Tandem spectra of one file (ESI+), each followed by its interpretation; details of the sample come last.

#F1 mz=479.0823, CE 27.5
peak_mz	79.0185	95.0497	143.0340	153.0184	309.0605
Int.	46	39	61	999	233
ann	C5H3O+	-	C6H7O4+	C7H5O4+	C14H13O8+ (C7H6O5 lost)
Interpretation: The ion is C21H19O13+.

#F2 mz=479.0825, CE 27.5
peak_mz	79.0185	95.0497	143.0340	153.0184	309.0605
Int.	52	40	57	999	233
ann	C5H3O+	C6H7O+	C6H7O4+	C7H5O4+	C14H13O8+ (C7H6O5 lost)
Interpretation: The ion is C21H19O13+.

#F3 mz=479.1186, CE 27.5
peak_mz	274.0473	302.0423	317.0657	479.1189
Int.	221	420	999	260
ann	C14H10O6+•	C15H10O7+•	C16H13O7+ (C6H10O5 lost)	C22H23O12+ precursor
Interpretation: The ion is C22H23O12+. Class: Flavonoids.

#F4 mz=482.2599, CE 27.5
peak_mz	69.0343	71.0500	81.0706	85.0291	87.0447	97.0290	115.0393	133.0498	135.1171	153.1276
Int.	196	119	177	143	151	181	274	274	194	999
ann	C4H5O+	C4H7O+	C6H9+	C4H5O2+	C4H7O2+	C5H5O2+	C5H7O3+	C5H9O4+	C10H15+	C10H17O+
Interpretation: Likely formula C21H36O11 ([M+NH4]+, ion C21H40NO11+).
Possible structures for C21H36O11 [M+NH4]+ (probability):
- C=CC1(C)CCC(C(C)(C)OC2OC(COC3OCC(O)(CO)C3O)C(O)C(O)C2O)O1 (0.13)
- CC1(C)C2CCC(O)(COC3OC(COC4OCC(O)(CO)C4O)C(O)C(O)C3O)C1C2 (0.04)
- CC1(C)OC2(C)CCC1CC2OC1OC(COC2OCC(O)(CO)C2O)C(O)C(O)C1O (0.04)
- Linalool oxide D 3-[apiosyl-(1->6)-glucoside], C=CC1(C)CCC(OC2OC(COC3OCC(O)(CO)C3O)C(O)C(O)C2O)C(C)(C)O1 (0.04)
- other (0.75)

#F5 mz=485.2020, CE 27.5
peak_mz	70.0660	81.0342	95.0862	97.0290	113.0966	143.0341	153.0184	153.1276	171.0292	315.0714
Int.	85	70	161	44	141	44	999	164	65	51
ann	-	C5H5O+	C7H11+	C5H5O2+	C7H13O+	C6H7O4+	C7H5O4+	C10H17O+	C7H7O5+	C13H15O9+ (C10H18O2 lost)
Interpretation: The ion is C23H33O11+.

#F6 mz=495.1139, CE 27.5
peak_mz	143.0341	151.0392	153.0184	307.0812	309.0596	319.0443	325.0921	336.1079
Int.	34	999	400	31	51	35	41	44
ann	-	C8H7O3+	C7H5O4+	-	-	-	C15H17O8+ (C7H6O5 lost)	-
Interpretation: Likely formula C22H22O13 ([M+H]+, ion C22H23O13+). Class: Organooxygen compounds.
Possible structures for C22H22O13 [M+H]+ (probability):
- COc1cc(C(=O)OC2C(O)CC(O)(C(=O)O)CC2OC(=O)c2cc(O)c(O)c(O)c2)ccc1O (in silico) (0.11)
- COc1cc(C(=O)OC2CC(O)(C(=O)O)CC(O)C2OC(=O)c2cc(O)c(O)c(O)c2)ccc1O (in silico) (0.08)
- other (0.81)

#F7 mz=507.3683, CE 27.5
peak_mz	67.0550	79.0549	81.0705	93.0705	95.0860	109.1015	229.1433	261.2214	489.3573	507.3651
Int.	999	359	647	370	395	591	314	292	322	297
ann	C5H7+	C6H7+	C6H9+	C7H9+	C7H11+	C8H13+	C12H21O4+	C18H29O+	C30H49O5+ (H2O lost)	C30H51O6+ precursor
Interpretation: The ion is C30H51O6+.

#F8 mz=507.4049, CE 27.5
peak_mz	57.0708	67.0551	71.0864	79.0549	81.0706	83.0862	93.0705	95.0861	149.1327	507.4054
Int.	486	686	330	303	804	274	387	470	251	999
ann	C4H9+	C5H7+	C5H11+	C6H7+	C6H9+	C6H11+	C7H9+	C7H11+	C11H17+	C31H55O5+ precursor
Interpretation: Best ion formula, uncertain: C31H55O5+.

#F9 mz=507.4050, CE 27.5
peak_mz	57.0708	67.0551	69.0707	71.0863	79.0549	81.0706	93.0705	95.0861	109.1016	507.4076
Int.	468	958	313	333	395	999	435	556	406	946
ann	C4H9+	C5H7+	C5H9+	C5H11+	C6H7+	C6H9+	C7H9+	C7H11+	C8H13+	C31H55O5+ precursor
Interpretation: Best ion formula, uncertain: C31H55O5+.

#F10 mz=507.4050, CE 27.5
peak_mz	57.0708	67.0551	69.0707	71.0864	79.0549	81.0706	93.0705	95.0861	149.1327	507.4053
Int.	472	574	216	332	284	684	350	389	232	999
ann	C4H9+	C5H7+	C5H9+	C5H11+	C6H7+	C6H9+	C7H9+	C7H11+	C11H17+	C31H55O5+ precursor
Interpretation: Best ion formula, uncertain: C31H55O5+.

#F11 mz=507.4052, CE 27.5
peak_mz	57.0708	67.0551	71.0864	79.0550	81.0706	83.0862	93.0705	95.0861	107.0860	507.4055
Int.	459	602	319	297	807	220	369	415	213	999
ann	C4H9+	C5H7+	C5H11+	C6H7+	C6H9+	C6H11+	C7H9+	C7H11+	C8H11+	C31H55O5+ precursor
Interpretation: Best ion formula, uncertain: C31H55O5+.

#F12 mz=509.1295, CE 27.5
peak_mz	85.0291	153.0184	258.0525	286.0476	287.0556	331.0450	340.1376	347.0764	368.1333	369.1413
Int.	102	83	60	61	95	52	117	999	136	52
ann	C4H5O2+	C7H5O4+	-	-	C15H11O6+	C16H11O8+ (C7H14O5 lost)	-	C17H15O8+ (C6H10O5 lost)	-	-
Interpretation: Likely formula C23H24O13 ([M+H]+, ion C23H25O13+). Class: Flavonoids.
Possible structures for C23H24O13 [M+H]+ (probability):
- Syringetin-3-O-glucoside, COc1cc(-c2oc3cc(O)cc(O)c3c(=O)c2OC2OC(CO)C(O)C(O)C2O)cc(OC)c1O (0.30)
- other (0.70)

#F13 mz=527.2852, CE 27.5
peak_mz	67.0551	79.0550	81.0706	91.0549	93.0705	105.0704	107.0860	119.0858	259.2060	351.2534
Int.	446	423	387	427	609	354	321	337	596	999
ann	C5H7+	C6H7+	C6H9+	C7H7+	C7H9+	C8H9+	C8H11+	C9H11+	C18H27O+	C21H35O4+ (C6H8O6 lost)
Interpretation: The ion is C27H43O10+.

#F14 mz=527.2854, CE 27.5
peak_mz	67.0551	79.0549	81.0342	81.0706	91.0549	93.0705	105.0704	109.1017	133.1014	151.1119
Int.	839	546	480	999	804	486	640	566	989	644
ann	C5H7+	C6H7+	C5H5O+	C6H9+	C7H7+	C7H9+	C8H9+	C8H13+	C10H13+	C10H15O+
Interpretation: The ion is C27H43O10+.

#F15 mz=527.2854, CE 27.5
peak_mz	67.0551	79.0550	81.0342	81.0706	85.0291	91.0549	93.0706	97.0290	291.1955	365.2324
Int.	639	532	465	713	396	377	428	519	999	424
ann	C5H7+	C6H7+	C5H5O+	C6H9+	C4H5O2+	C7H7+	C7H9+	C5H5O2+	C18H27O3+	C21H33O5+ (C6H10O5 lost)
Interpretation: The ion is C27H43O10+.

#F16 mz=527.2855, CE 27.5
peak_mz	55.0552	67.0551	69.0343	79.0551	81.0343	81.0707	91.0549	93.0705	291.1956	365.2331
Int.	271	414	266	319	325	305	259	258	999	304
ann	C4H7+	C5H7+	C4H5O+	C6H7+	C5H5O+	C6H9+	C7H7+	C7H9+	C18H27O3+	C21H33O5+ (C6H10O5 lost)
Interpretation: The ion is C27H43O10+.

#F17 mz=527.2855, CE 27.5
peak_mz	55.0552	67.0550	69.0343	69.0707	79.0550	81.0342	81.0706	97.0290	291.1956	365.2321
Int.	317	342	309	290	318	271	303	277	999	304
ann	C4H7+	C5H7+	C4H5O+	C5H9+	C6H7+	C5H5O+	C6H9+	C5H5O2+	C18H27O3+	C21H33O5+ (C6H10O5 lost)
Interpretation: The ion is C27H43O10+.

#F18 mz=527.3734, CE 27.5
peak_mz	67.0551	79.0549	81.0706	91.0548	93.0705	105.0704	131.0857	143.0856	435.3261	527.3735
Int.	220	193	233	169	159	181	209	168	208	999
ann	C5H7+	C6H7+	C6H9+	C7H7+	C7H9+	C8H9+	C10H11+	C11H11+	C30H43O2+ (C3H8O3 lost)	C33H51O5+ precursor
Interpretation: The ion is C33H51O5+.

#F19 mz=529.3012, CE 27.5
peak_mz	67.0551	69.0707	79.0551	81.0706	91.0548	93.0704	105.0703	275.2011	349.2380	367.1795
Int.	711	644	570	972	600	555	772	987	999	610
ann	C5H7+	C5H9+	C6H7+	C6H9+	C7H7+	C7H9+	C8H9+	C18H27O2+	C21H33O4+ (C6H12O6 lost)	-
Interpretation: The ion is C27H45O10+.
Possible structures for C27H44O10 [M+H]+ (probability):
- CCC=CCC1C(=O)C=CC1CCCCCCCC(=O)OCC(O)COC1OC(CO)C(O)C(O)C1O (0.11)
- other (0.89)

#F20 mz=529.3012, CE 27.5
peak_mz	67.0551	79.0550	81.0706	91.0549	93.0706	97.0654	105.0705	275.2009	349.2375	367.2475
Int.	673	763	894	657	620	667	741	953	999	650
ann	C5H7+	C6H7+	C6H9+	C7H7+	C7H9+	C6H9O+	C8H9+	C18H27O2+	C21H33O4+ (C6H12O6 lost)	C21H35O5+ (C6H10O5 lost)
Interpretation: The ion is C27H45O10+.
Possible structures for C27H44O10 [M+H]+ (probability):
- CCC=CCC1C(=O)C=CC1CCCCCCCC(=O)OCC(O)COC1OC(CO)C(O)C(O)C1O (0.11)
- other (0.89)

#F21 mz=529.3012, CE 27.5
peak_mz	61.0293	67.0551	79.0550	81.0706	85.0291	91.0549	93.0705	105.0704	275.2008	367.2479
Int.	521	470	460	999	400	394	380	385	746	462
ann	C2H5O2+	C5H7+	C6H7+	C6H9+	C4H5O2+	C7H7+	C7H9+	C8H9+	C18H27O2+	C21H35O5+ (C6H10O5 lost)
Interpretation: The ion is C27H45O10+.
Possible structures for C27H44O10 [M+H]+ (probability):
- CCC=CCC1C(=O)C=CC1CCCCCCCC(=O)OCC(O)COC1OC(CO)C(O)C(O)C1O (0.11)
- other (0.89)

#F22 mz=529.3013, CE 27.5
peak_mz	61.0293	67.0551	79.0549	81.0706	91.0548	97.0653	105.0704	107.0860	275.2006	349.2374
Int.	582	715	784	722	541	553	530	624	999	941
ann	C2H5O2+	C5H7+	C6H7+	C6H9+	C7H7+	C6H9O+	C8H9+	C8H11+	C18H27O2+	C21H33O4+ (C6H12O6 lost)
Interpretation: The ion is C27H45O10+.
Possible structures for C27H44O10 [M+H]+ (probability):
- CCC=CCC1C(=O)C=CC1CCCCCCCC(=O)OCC(O)COC1OC(CO)C(O)C(O)C1O (0.11)
- other (0.89)

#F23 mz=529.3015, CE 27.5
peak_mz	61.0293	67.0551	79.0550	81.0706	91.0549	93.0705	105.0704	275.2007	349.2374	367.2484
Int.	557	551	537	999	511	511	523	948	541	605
ann	C2H5O2+	C5H7+	C6H7+	C6H9+	C7H7+	C7H9+	C8H9+	C18H27O2+	C21H33O4+ (C6H12O6 lost)	C21H35O5+ (C6H10O5 lost)
Interpretation: The ion is C27H45O10+.
Possible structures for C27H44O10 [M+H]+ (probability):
- CCC=CCC1C(=O)C=CC1CCCCCCCC(=O)OCC(O)COC1OC(CO)C(O)C(O)C1O (0.11)
- other (0.89)

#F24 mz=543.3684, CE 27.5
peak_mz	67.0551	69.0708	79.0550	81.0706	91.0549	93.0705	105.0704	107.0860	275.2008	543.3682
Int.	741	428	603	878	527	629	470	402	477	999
ann	C5H7+	C5H9+	C6H7+	C6H9+	C7H7+	C7H9+	C8H9+	C8H11+	C18H27O2+	C33H51O6+ precursor
Interpretation: The ion is C33H51O6+.

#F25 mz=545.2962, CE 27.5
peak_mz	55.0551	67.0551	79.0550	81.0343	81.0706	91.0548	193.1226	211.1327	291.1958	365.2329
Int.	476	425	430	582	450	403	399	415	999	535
ann	C4H7+	C5H7+	C6H7+	C5H5O+	C6H9+	C7H7+	C12H17O2+	C12H19O3+	C18H27O3+	C21H33O5+ (C6H12O6 lost)
Interpretation: The ion is C27H45O11+.

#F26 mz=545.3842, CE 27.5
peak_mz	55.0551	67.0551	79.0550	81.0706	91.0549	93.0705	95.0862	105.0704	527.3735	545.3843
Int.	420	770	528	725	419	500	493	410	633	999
ann	C4H7+	C5H7+	C6H7+	C6H9+	C7H7+	C7H9+	C7H11+	C8H9+	C33H51O5+ (H2O lost)	C33H53O6+ precursor
Interpretation: The ion is C33H53O6+.

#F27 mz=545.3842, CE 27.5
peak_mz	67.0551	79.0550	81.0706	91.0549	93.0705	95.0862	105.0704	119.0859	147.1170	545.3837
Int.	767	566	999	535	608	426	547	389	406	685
ann	C5H7+	C6H7+	C6H9+	C7H7+	C7H9+	C7H11+	C8H9+	C9H11+	C11H15+	C33H53O6+ precursor
Interpretation: The ion is C33H53O6+.

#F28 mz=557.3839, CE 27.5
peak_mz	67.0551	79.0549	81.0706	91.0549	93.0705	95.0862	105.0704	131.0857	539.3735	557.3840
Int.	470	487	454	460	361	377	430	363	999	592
ann	C5H7+	C6H7+	C6H9+	C7H7+	C7H9+	C7H11+	C8H9+	C10H11+	C34H51O5+ (H2O lost)	C34H53O6+ precursor
Interpretation: The ion is C34H53O6+.

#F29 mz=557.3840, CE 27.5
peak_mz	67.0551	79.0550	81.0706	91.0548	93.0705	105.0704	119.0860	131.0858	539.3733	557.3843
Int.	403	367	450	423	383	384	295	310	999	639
ann	C5H7+	C6H7+	C6H9+	C7H7+	C7H9+	C8H9+	C9H11+	C10H11+	C34H51O5+ (H2O lost)	C34H53O6+ precursor
Interpretation: The ion is C34H53O6+.

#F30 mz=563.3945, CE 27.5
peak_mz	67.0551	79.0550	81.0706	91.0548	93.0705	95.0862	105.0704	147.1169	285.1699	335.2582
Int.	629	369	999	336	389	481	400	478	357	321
ann	C5H7+	C6H7+	C6H9+	C7H7+	C7H9+	C7H11+	C8H9+	C11H15+	C15H25O5+	C21H35O3+
Interpretation: The ion is C33H55O7+.

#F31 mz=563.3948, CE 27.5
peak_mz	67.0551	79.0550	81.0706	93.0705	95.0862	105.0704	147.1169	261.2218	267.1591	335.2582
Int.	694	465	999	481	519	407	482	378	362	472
ann	C5H7+	C6H7+	C6H9+	C7H9+	C7H11+	C8H9+	C11H15+	C18H29O+	C15H23O4+	C21H35O3+
Interpretation: The ion is C33H55O7+.

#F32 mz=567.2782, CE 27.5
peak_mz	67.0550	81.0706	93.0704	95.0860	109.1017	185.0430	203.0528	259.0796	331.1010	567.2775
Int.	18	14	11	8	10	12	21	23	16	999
ann	C5H7+	C6H9+	C7H9+	C7H11+	C8H13+	C6H10NaO5+	C6H12NaO6+	C9H16NaO7+	C12H20NaO9+	C27H44NaO11+ precursor
Interpretation: Likely formula C27H44O11 ([M+Na]+, ion C27H44NaO11+).
Possible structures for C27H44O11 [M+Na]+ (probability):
- C=CC(=C)CCC=C(C)CCC=C(C)COC1OC(CO)C(OC2OC(CO)C(O)C(O)C2O)C(O)C1O (0.13)
- other (0.87)

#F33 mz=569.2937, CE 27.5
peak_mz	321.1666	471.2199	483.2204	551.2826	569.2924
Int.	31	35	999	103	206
ann	-	-	C22H36NaO10+ (C5H10O lost)	C27H44NaO10+ (H2O lost)	C27H46NaO11+ precursor
Interpretation: The ion is C27H46NaO11+.

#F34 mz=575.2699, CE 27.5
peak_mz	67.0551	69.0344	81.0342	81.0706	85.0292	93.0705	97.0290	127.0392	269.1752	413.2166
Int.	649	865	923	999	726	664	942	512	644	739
ann	C5H7+	C4H5O+	C5H5O+	C6H9+	C4H5O2+	C7H9+	C5H5O2+	C6H7O3+	C15H25O4+	C21H33O8+ (C6H10O5 lost)
Interpretation: The ion is C27H43O13+.

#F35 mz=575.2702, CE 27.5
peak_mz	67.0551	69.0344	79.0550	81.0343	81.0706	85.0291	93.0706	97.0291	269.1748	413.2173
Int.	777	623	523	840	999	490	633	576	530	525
ann	C5H7+	C4H5O+	C6H7+	C5H5O+	C6H9+	C4H5O2+	C7H9+	C5H5O2+	C15H25O4+	C21H33O8+ (C6H10O5 lost)
Interpretation: The ion is C27H43O13+.

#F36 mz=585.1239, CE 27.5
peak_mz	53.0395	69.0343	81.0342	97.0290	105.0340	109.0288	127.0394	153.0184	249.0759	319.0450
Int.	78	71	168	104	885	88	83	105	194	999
ann	C4H5+	C4H5O+	C5H5O+	C5H5O2+	C7H5O+	C6H5O2+	C6H7O3+	C7H5O4+	C13H13O5+	C15H11O8+
Interpretation: Likely formula C28H24O14 ([M+H]+, ion C28H25O14+).
Possible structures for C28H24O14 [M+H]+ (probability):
- O=C(OCC1OC(Oc2c(-c3cc(O)c(O)c(O)c3)oc3cc(O)cc(O)c3c2=O)C(O)C(O)C1O)c1ccccc1 (in silico) (0.21)
- other (0.79)

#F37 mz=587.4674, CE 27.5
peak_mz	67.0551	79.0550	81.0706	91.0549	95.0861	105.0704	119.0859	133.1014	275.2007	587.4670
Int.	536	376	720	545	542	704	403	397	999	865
ann	C5H7+	C6H7+	C6H9+	C7H7+	C7H11+	C8H9+	C9H11+	C10H13+	C18H27O2+	C37H63O5+ precursor
Interpretation: The ion is C37H63O5+.

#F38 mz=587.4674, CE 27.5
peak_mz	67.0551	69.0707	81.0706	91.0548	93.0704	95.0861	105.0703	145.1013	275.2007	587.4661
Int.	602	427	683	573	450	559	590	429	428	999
ann	C5H7+	C5H9+	C6H9+	C7H7+	C7H9+	C7H11+	C8H9+	C11H13+	C18H27O2+	C37H63O5+ precursor
Interpretation: The ion is C37H63O5+.

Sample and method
Organism listed for the study: Calliandra haematocephala
Instrument: Q Exactive
Data set: Reference metabolome of Calliandra haematocephala, several tissues, redundant spectra removed
